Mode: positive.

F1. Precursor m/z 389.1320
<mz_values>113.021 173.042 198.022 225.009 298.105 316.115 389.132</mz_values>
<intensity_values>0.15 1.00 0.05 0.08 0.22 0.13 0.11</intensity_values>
<assignment>"C3H6NaO3+" "C5H10NaO5+" "" "" "C15H17NNaO4+" "C15H19NNaO5+" "C17H22N2NaO7+ (precursor)"</assignment>
-> Ion C17H22N2NaO7+, likely [M+Na]+ of C17H22N2O7; structure open. Energy setting: 30.
Candidates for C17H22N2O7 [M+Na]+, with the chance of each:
  O=C(O)C1Cc2c([nH]c3ccccc23)C(C(O)C(O)C(O)C(O)CO)N1: 0.49
  Tryptophan 2-C-mannoside, NC(Cc1c(C2OC(CO)C(O)C(O)C2O)[nH]c2ccccc12)C(=O)O: 0.15
  CCC(O)C(O)(O)C(O)(O)C1NC(C(=O)O)Cc2c1[nH]c1ccccc21: 0.04
  other: 0.32

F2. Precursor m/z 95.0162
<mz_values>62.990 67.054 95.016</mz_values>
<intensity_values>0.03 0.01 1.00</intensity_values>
<assignment>"CH3OS+" "" "C2H7O2S+ (precursor)"</assignment>
-> Composition C2H7O2S+; not identified further. Energy setting: 10.

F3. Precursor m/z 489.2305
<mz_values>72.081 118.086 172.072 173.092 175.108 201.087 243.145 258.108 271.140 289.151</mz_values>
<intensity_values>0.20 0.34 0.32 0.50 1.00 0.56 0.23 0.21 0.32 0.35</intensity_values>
<assignment>"C4H10N+" "C5H12NO2+" "C6H10N3O3+" "C7H13N2O3+" "C7H15N2O3+" "C8H13N2O4+" "C10H19N4O3+" "C10H16N3O5+" "C11H19N4O4+" "C11H21N4O5+"</assignment>
-> Ion C19H33N6O9+, likely [M+H]+ of C19H32N6O9; structure open. Energy setting: 30.

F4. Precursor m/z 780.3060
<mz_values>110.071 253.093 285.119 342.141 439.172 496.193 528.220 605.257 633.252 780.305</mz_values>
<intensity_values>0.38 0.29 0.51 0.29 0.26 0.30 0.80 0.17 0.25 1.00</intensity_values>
<assignment>"C5H8N3+" "C10H13N4O4+" "C11H17N4O5+" "" "" "" "" "" "" "C34H42N11O11+ (precursor)"</assignment>
-> Ion C34H42N11O11+, likely [M+H]+ of C34H41N11O11; structure open. Class: Polypeptides. Energy setting: 25.
Candidates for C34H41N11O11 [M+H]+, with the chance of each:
  NC(Cc1cnc[nH]1)C(=O)NC(CC(=O)O)C(=O)NC(Cc1c[nH]c2ccccc12)C(=O)NCC(=O)NC(Cc1cnc[nH]1)C(=O)NC(CCC(=O)O)C(=O)O (in silico): 0.10
  other: 0.90

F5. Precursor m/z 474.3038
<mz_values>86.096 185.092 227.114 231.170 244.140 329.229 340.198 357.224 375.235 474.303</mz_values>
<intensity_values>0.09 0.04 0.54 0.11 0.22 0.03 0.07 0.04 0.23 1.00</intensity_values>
<assignment>"C5H12N+" "C8H13N2O3+" "C9H15N4O3+" "C11H23N2O3+" "C9H18N5O3+" "C14H29N6O3+" "C15H26N5O4+" "C15H29N6O4+" "C15H31N6O5+" "C20H40N7O6+ (precursor)"</assignment>
-> Ion C20H40N7O6+, likely [M+H]+ of C20H39N7O6; structure open. Energy setting: 30.

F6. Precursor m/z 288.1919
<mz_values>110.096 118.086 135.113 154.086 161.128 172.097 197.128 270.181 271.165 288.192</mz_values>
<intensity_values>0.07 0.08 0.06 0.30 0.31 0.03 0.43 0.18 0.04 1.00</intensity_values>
<assignment>"C7H12N+" "C5H12NO2+" "C5H15N2O2+" "C8H12NO2+" "C7H17N2O2+" "C8H14NO3+" "C10H17N2O2+" "C13H24N3O3+" "C13H23N2O4+" "C13H26N3O4+ (precursor)"</assignment>
-> Composition C13H26N3O4+; not identified further. Energy setting: 30.

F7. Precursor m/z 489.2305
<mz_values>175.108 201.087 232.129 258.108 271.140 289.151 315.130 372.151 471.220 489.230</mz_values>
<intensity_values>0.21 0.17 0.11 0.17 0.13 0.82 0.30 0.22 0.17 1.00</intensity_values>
<assignment>"C7H15N2O3+" "C8H13N2O4+" "C9H18N3O4+" "C10H16N3O5+" "C11H19N4O4+" "C11H21N4O5+" "C12H19N4O6+" "C14H22N5O7+" "C19H31N6O8+" "C19H33N6O9+ (precursor)"</assignment>
-> Ion C19H33N6O9+, likely [M+H]+ of C19H32N6O9; structure open. Energy setting: 20.

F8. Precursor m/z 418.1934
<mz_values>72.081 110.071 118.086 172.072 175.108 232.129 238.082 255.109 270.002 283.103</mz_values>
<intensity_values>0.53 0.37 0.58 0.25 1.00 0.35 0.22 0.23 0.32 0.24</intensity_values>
<assignment>"C4H10N+" "C5H8N3+" "C5H12NO2+" "C6H10N3O3+" "C7H15N2O3+" "C9H18N3O4+" "C10H12N3O4+" "C10H15N4O4+" "" "C11H15N4O5+"</assignment>
-> Ion C16H28N5O8+, likely [M+H]+ of C16H27N5O8; structure open. Class: Polypeptides. Energy setting: 25.
Candidates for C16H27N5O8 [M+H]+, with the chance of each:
  CC(C)C(NC(=O)CNC(=O)CNC(=O)CNC(=O)C(N)CCC(=O)O)C(=O)O (in silico): 0.21
  other: 0.79

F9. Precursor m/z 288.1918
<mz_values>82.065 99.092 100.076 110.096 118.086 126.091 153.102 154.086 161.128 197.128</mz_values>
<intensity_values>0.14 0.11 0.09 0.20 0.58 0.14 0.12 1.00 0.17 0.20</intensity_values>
<assignment>"C5H8N+" "C5H11N2+" "C5H10NO+" "C7H12N+" "C5H12NO2+" "C7H12NO+" "C8H13N2O+" "C8H12NO2+" "C7H17N2O2+" "C10H17N2O2+"</assignment>
-> Composition C13H26N3O4+; not identified further. Energy setting: 50.

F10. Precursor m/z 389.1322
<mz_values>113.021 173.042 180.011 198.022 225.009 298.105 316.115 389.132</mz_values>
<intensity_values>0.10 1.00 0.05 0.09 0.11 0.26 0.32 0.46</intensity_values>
<assignment>"C3H6NaO3+" "C5H10NaO5+" "C2H7NNaO7+" "" "" "C15H17NNaO4+" "C15H19NNaO5+" "C17H22N2NaO7+ (precursor)"</assignment>
-> Ion C17H22N2NaO7+, likely [M+Na]+ of C17H22N2O7; structure open. Energy setting: 25.
Candidates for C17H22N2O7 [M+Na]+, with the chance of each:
  O=C(O)C1Cc2c([nH]c3ccccc23)C(C(O)C(O)C(O)C(O)CO)N1: 0.49
  Tryptophan 2-C-mannoside, NC(Cc1c(C2OC(CO)C(O)C(O)C2O)[nH]c2ccccc12)C(=O)O: 0.15
  CCC(O)C(O)(O)C(O)(O)C1NC(C(=O)O)Cc2c1[nH]c1ccccc21: 0.04
  other: 0.32

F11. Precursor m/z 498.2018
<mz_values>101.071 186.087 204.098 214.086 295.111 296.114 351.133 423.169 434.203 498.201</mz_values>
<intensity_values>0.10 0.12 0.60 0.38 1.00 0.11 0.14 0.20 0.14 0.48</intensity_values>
<assignment>"C4H9N2O+" "C7H12N3O3+" "C7H14N3O4+" "" "C14H19N2O3S+" "" "" "C19H27N4O5S+" "C20H28N5O6+" "C21H32N5O7S+ (precursor)"</assignment>
-> Ion C21H32N5O7S+, likely [M+H]+ of C21H31N5O7S; structure open. Class: Polypeptides. Energy setting: 20.
Candidates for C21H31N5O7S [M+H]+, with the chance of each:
  CS(=O)CCC(NC(=O)C(N)Cc1ccccc1)C(=O)NC(CCC(N)=O)C(=O)NCC(=O)O (in silico): 0.10
  other: 0.90

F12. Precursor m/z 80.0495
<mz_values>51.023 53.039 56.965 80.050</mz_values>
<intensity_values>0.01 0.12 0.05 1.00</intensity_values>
<assignment>"C4H3+" "C4H5+" "" "C5H6N+ (precursor)"</assignment>
-> Composition C5H6N+; not identified further. Energy setting: 25.

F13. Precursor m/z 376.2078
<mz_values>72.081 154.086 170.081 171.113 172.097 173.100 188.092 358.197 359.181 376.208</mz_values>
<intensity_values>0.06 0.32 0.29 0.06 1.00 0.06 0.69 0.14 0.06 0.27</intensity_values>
<assignment>"C4H10N+" "C8H12NO2+" "C8H12NO3+" "C8H15N2O2+" "C8H14NO3+" "" "C8H14NO4+" "C16H28N3O6+" "C16H27N2O7+" "C16H30N3O7+ (precursor)"</assignment>
-> Ion C16H30N3O7+, likely [M+H]+ of C16H29N3O7; structure open. Energy setting: 30.
Candidates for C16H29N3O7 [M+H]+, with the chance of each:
  CC(C)C(O)C(=O)NCCC(=O)NCCNC(=O)CC(C)(O)CC(=O)O: 0.18
  other: 0.82

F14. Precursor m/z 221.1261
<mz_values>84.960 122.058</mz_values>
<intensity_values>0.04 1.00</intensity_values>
<assignment>"" "C5H9NNaO+"</assignment>
-> Composition C10H18N2NaO2+; not identified further. Energy setting: 25.

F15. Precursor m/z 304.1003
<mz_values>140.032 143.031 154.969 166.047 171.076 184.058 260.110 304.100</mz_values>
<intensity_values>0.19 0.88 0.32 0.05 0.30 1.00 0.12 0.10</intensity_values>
<assignment>"C4H7NNaO3+" "C4H8NaO4+" "" "C6H9NNaO3+" "" "C6H11NNaO4+" "C9H19NNaO6+" "C10H19NNaO8+ (precursor)"</assignment>
-> Ion C10H19NNaO8+, likely [M+Na]+ of C10H19NO8; structure open. Energy setting: 30.
Candidates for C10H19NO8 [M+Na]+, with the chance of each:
  CC(O)C(NC(C=O)C(O)C(O)C(O)CO)C(=O)O (in silico): 0.21
  other: 0.79

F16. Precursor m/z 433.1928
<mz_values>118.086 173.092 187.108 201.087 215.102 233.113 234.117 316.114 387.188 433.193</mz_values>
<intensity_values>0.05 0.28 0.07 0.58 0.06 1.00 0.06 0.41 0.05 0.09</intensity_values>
<assignment>"C5H12NO2+" "C7H13N2O3+" "C8H15N2O3+" "C8H13N2O4+" "C9H15N2O4+" "C9H17N2O5+" "" "C12H18N3O7+" "C16H27N4O7+" "C17H29N4O9+ (precursor)"</assignment>
-> Ion C17H29N4O9+, likely [M+H]+ of C17H28N4O9; structure open. Class: Polypeptides. Energy setting: 20.
Candidates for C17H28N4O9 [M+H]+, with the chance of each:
  CC(N)C(=O)NC(CCC(=O)O)C(=O)NC(CC(=O)O)C(=O)NC(C(=O)O)C(C)C (in silico): 0.23
  other: 0.77

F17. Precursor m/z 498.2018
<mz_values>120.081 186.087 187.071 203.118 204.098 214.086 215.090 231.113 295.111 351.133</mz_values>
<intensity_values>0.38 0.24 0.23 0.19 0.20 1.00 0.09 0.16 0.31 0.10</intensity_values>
<assignment>"C8H10N+" "C7H12N3O3+" "C7H11N2O4+" "C12H15N2O+" "C7H14N3O4+" "" "" "C13H15N2O2+" "C14H19N2O3S+" ""</assignment>
-> Ion C21H32N5O7S+, likely [M+H]+ of C21H31N5O7S; structure open. Class: Polypeptides. Energy setting: 30.
Candidates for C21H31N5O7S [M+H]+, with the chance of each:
  CS(=O)CCC(NC(=O)C(N)Cc1ccccc1)C(=O)NC(CCC(N)=O)C(=O)NCC(=O)O (in silico): 0.10
  other: 0.90

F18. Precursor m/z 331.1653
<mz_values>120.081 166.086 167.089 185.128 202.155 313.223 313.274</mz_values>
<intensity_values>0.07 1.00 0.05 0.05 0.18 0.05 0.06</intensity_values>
<assignment>"C8H10N+" "C9H12NO2+" "" "C9H17N2O2+" "" "" ""</assignment>
-> Composition C18H23N2O4+; not identified further. Class: Carboxylic acids and derivatives. Energy setting: 10.

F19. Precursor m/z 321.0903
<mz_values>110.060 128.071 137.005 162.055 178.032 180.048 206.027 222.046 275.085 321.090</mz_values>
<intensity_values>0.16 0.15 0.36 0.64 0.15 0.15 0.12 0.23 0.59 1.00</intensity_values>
<assignment>"C6H8NO+" "C6H10NO2+" "C7H5OS+" "C9H8NO2+" "C9H8NOS+" "C9H10NOS+" "C10H8NO2S+" "C10H10N2O2S+•" "C14H15N2O2S+" "C15H17N2O4S+ (precursor)"</assignment>
-> Ion C15H17N2O4S+, likely [M+H]+ of C15H16N2O4S; structure open. Energy setting: 20.
Candidates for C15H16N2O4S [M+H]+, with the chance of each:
  6beta-[(p-hydroxybenzylidene)amino]penicillanic acid, CC1(C)SC2C(N=Cc3ccc(O)cc3)C(=O)N2C1C(=O)O: 0.21
  C=C(C)C(C(=O)O)N1C(=O)C2NC(c3ccc(O)cc3)SC21 (in silico): 0.09
  other: 0.70

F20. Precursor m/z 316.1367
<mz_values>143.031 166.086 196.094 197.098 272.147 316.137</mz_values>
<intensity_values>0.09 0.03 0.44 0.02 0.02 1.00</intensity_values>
<assignment>"C4H8NaO4+" "C9H12NO2+" "C8H15NNaO3+" "" "C11H23NNaO5+" "C12H23NNaO7+ (precursor)"</assignment>
-> Ion C12H23NNaO7+, likely [M+Na]+ of C12H23NO7; structure open. Class: Carboxylic acids and derivatives. Energy setting: 10.
Candidates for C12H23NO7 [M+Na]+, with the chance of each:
  CCC(C)C(NC(C=O)C(O)C(O)C(O)CO)C(=O)O (in silico): 0.13
  CC(C)CC(NC(C=O)C(O)C(O)C(O)CO)C(=O)O: 0.13
  CC(C)CC(NC1OC(CO)C(O)C(O)C1O)C(=O)O: 0.03
  other: 0.71

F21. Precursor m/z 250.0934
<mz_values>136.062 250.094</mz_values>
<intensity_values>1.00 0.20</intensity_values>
<assignment>"C5H6N5+" "C10H12N5O3+ (precursor)"</assignment>
-> Composition C10H12N5O3+; not identified further. Energy setting: 20.
Candidates, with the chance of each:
  Adenosine, Nc1ncnc2c1ncn2C1OC(CO)C(O)C1O as [M+H-H2O]+: 0.30
  Nc1ncnc2c1ncn2C1OC(CO)=CC1O as [M+H]+: 0.07
  5-(6-aminopurin-9-yl)-3-hydroxyoxolane-2-carbaldehyde, Nc1ncnc2c1ncn2C1CC(O)C(C=O)O1 as [M+H]+: 0.05
  other: 0.58

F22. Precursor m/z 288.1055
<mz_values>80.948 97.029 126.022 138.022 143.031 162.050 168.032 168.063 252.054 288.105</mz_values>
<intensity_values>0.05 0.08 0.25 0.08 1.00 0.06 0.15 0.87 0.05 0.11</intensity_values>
<assignment>"" "C5H5O2+" "" "" "C4H8NaO4+" "" "" "C6H11NNaO3+" "" "C10H19NNaO7+ (precursor)"</assignment>
-> Ion C10H19NNaO7+, likely [M+Na]+ of C10H19NO7; structure open. Energy setting: 30.
Candidates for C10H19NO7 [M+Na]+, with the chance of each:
  CCC(NC(C=O)C(O)C(O)C(O)CO)C(=O)O: 0.11
  other: 0.89

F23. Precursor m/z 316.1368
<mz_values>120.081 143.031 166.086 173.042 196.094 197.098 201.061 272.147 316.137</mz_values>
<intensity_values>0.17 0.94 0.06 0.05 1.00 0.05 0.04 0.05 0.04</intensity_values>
<assignment>"C8H10N+" "C4H8NaO4+" "C9H12NO2+" "C5H10NaO5+" "C8H15NNaO3+" "" "" "C11H23NNaO5+" "C12H23NNaO7+ (precursor)"</assignment>
-> Ion C12H23NNaO7+, likely [M+Na]+ of C12H23NO7; structure open. Class: Carboxylic acids and derivatives. Energy setting: 30.
Candidates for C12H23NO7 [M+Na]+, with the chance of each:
  CCC(C)C(NC(C=O)C(O)C(O)C(O)CO)C(=O)O (in silico): 0.13
  CC(C)CC(NC(C=O)C(O)C(O)C(O)CO)C(=O)O: 0.13
  CC(C)CC(NC1OC(CO)C(O)C(O)C1O)C(=O)O: 0.03
  other: 0.71

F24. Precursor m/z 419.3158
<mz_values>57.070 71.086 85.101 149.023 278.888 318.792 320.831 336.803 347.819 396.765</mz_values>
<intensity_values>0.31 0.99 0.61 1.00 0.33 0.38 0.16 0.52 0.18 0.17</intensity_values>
<assignment>"C4H9+" "C5H11+" "C6H13+" "C8H5O3+" "" "" "" "" "" ""</assignment>
-> Composition C26H43O4+; not identified further. Class: Benzene and substituted derivatives. Energy setting: 25.
Candidates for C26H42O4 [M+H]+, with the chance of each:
  Maxacalcitol, C=C1C(=CC=C2CCCC3(C)C2CCC3C(C)OCCC(C)(C)O)CC(O)CC1O: 0.24
  Diisononyl phthalate, CC(C)CCCCCCOC(=O)c1ccccc1C(=O)OCCCCCCC(C)C: 0.07
  Bis(3,5,5-trimethylhexyl) phthalate, CC(CCOC(=O)c1ccccc1C(=O)OCCC(C)CC(C)(C)C)CC(C)(C)C: 0.04
  Octyl decyl phthalate, CCCCCCCCCCOC(=O)c1ccccc1C(=O)OCCCCCCCC: 0.04
  other: 0.61

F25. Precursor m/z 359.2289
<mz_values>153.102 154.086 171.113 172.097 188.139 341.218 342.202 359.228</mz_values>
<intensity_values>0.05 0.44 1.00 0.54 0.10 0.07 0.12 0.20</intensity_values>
<assignment>"C8H13N2O+" "C8H12NO2+" "C8H15N2O2+" "C8H14NO3+" "C8H18N3O2+" "C16H29N4O4+" "C16H28N3O5+" "C16H31N4O5+ (precursor)"</assignment>
-> Ion C16H31N4O5+, likely [M+H]+ of C16H30N4O5; structure open. Energy setting: 30.

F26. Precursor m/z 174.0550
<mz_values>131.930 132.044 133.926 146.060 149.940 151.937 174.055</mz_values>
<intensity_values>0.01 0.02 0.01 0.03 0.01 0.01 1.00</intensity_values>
<assignment>"" "C8H6NO+" "" "C9H8NO+" "" "" "C10H8NO2+ (precursor)"</assignment>
-> Composition C10H8NO2+; not identified further. Energy setting: 10.
Candidates, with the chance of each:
  (2-oxo-2,3-dihydro-1H-indol-3-yl)acetic acid, O=C(O)CC1C(O)=Nc2ccccc21 as [M+H-H2O]+: 0.26
  N-Phenylmaleimide, O=C1C=CC(=O)N1c1ccccc1 as [M+H]+: 0.04
  other: 0.70

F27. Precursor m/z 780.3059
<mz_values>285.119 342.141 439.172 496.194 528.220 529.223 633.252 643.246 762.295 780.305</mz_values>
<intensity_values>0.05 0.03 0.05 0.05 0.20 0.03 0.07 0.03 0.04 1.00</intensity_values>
<assignment>"C11H17N4O5+" "C13H20N5O6+" "" "" "" "" "" "C28H35N8O10+" "C34H40N11O10+" "C34H42N11O11+ (precursor)"</assignment>
-> Ion C34H42N11O11+, likely [M+H]+ of C34H41N11O11; structure open. Class: Polypeptides. Energy setting: 20.
Candidates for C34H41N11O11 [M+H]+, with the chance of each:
  NC(Cc1cnc[nH]1)C(=O)NC(CC(=O)O)C(=O)NC(Cc1c[nH]c2ccccc12)C(=O)NCC(=O)NC(Cc1cnc[nH]1)C(=O)NC(CCC(=O)O)C(=O)O (in silico): 0.10
  other: 0.90

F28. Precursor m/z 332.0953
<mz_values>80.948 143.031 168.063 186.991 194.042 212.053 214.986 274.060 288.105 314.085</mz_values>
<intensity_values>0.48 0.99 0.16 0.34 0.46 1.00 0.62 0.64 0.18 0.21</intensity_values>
<assignment>"" "C4H8NaO4+" "C6H11NNaO3+" "" "C7H9NNaO4+" "C7H11NNaO5+" "" "" "C10H19NNaO7+" "C11H17NNaO8+"</assignment>
-> Ion C11H19NNaO9+, likely [M+Na]+ of C11H19NO9; structure open. Energy setting: 30.

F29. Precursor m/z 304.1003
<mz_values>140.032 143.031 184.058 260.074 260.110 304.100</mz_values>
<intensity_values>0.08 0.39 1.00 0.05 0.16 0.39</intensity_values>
<assignment>"C4H7NNaO3+" "C4H8NaO4+" "C6H11NNaO4+" "C8H15NNaO7+" "C9H19NNaO6+" "C10H19NNaO8+ (precursor)"</assignment>
-> Ion C10H19NNaO8+, likely [M+Na]+ of C10H19NO8; structure open. Energy setting: 20.
Candidates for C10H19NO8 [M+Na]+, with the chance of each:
  CC(O)C(NC(C=O)C(O)C(O)C(O)CO)C(=O)O (in silico): 0.21
  other: 0.79

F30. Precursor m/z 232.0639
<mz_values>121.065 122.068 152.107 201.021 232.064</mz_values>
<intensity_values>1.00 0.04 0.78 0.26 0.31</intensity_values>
<assignment>"C8H9O+" "" "C9H14NO+" "C8H9O4S+" "C9H14NO4S+ (precursor)"</assignment>
-> [M+H]+ of C9H13NO4S: N-Methyltyramine sulfate, CNCCc1ccc(OS(=O)(=O)O)cc1. Class: Organic sulfuric acids and derivatives. Energy setting: 20.
Candidates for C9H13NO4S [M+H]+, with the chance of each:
  N-Methyltyramine sulfate, CNCCc1ccc(OS(=O)(=O)O)cc1: 0.93
  other: 0.07

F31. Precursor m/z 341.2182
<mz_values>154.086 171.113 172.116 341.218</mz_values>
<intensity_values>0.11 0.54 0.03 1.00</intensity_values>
<assignment>"C8H12NO2+" "C8H15N2O2+" "" "C16H29N4O4+ (precursor)"</assignment>
-> Composition C16H29N4O4+; not identified further. Energy setting: 25.

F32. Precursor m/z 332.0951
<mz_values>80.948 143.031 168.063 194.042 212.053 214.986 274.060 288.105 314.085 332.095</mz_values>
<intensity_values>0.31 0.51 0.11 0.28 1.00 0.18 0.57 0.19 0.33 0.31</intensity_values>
<assignment>"" "C4H8NaO4+" "C6H11NNaO3+" "C7H9NNaO4+" "C7H11NNaO5+" "" "" "C10H19NNaO7+" "C11H17NNaO8+" "C11H19NNaO9+ (precursor)"</assignment>
-> Ion C11H19NNaO9+, likely [M+Na]+ of C11H19NO9; structure open. Class: Organooxygen compounds. Energy setting: 25.

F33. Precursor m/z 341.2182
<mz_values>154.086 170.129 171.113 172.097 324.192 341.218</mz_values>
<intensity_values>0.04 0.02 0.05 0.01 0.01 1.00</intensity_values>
<assignment>"C8H12NO2+" "C8H16N3O+" "C8H15N2O2+" "C8H14NO3+" "C16H26N3O4+" "C16H29N4O4+ (precursor)"</assignment>
-> Composition C16H29N4O4+; not identified further. Energy setting: 20.

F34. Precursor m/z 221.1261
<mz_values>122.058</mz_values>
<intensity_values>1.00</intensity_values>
<assignment>"C5H9NNaO+"</assignment>
-> Composition C10H18N2NaO2+; not identified further. Energy setting: 20.

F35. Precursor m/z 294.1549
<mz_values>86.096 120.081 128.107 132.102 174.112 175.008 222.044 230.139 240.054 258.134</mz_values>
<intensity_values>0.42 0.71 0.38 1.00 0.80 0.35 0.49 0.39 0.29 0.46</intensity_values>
<assignment>"C5H12N+" "C8H10N+" "C7H14NO+" "C6H14NO2+" "C8H16NO3+" "" "" "C11H20NO4+" "" "C12H20NO5+"</assignment>
-> Ion C12H24NO7+, likely [M+H]+ of C12H23NO7; structure open. Energy setting: 20.

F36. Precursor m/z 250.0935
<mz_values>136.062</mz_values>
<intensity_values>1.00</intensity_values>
<assignment>"C5H6N5+"</assignment>
-> Composition C10H12N5O3+; not identified further. Energy setting: 30.
Candidates, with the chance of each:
  Adenosine, Nc1ncnc2c1ncn2C1OC(CO)C(O)C1O as [M+H-H2O]+: 0.30
  Nc1ncnc2c1ncn2C1OC(CO)=CC1O as [M+H]+: 0.07
  5-(6-aminopurin-9-yl)-3-hydroxyoxolane-2-carbaldehyde, Nc1ncnc2c1ncn2C1CC(O)C(C=O)O1 as [M+H]+: 0.05
  other: 0.58

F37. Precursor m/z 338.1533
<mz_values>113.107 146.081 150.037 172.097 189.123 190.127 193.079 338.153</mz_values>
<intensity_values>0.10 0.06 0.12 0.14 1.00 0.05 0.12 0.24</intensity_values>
<assignment>"C6H13N2+" "C6H12NO3+" "C8H8NS+" "C8H14NO3+" "C8H17N2O3+" "" "C10H13N2S+" "C16H24N3O3S+ (precursor)"</assignment>
-> Ion C16H24N3O3S+, likely [M+H]+ of C16H23N3O3S; structure open. Energy setting: 30.

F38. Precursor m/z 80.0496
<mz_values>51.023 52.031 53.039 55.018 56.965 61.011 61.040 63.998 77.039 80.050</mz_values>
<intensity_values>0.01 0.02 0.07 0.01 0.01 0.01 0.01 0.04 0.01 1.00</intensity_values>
<assignment>"C4H3+" "" "C4H5+" "" "" "" "" "" "" "C5H6N+ (precursor)"</assignment>
-> Composition C5H6N+; not identified further. Energy setting: 25.

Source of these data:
Study organism: Homo sapiens
Project: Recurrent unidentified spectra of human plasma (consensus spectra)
